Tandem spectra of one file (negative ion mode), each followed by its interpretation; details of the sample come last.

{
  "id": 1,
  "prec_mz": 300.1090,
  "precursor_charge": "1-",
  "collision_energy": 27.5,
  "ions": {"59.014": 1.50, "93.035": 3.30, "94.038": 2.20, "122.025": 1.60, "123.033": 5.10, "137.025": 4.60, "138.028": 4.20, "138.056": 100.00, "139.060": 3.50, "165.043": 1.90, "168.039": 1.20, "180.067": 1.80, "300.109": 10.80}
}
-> Composition C13H18NO7-; not identified further.
Peak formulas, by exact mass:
  137.025: C7H5O3-
  138.056: C7H8NO2-
  300.109: precursor

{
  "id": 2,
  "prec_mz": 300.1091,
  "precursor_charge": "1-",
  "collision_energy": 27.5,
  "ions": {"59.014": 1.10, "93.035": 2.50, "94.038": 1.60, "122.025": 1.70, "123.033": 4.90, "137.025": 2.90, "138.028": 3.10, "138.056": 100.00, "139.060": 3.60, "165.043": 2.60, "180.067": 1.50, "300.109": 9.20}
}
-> C13H18NO7-; most likely C13H19NO7 as [M-H]-. No structure assigned.
Candidates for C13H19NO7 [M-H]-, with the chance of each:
  CCC1=C(C)C(=O)N(C2OC(CO)C(O)C(O)C2O)C1=O: 0.33
  none of these: 0.67
Peak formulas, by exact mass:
  138.056: C7H8NO2-
  300.109: precursor

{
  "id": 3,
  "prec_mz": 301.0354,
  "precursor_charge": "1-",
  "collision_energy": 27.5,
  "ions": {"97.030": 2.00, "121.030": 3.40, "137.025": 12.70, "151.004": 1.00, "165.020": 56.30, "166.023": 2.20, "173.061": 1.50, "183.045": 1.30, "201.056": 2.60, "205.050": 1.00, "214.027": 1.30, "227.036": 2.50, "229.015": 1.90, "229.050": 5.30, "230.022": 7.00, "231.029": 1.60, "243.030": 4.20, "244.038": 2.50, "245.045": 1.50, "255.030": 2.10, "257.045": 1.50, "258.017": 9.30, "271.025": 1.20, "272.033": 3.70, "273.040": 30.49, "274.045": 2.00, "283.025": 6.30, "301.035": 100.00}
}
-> Composition C15H9O7-; not identified further.
Peak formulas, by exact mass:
  121.030: C7H5O2-
  137.025: C7H5O3-
  165.020: C8H5O4-
  201.056: C12H9O3- loss of C3O4
  227.036: C13H7O4- loss of C2H2O3
  229.050: C13H9O4- loss of C2O3
  243.030: C13H7O5- loss of C2H2O2
  273.040: C14H9O6- loss of CO
  301.035: precursor

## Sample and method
Species named by the depositors: Hypericum longistylum
Mass spectrometer: Q Exactive
Data set: Reference metabolome of Hypericum longistylum, several tissues, redundant spectra removed
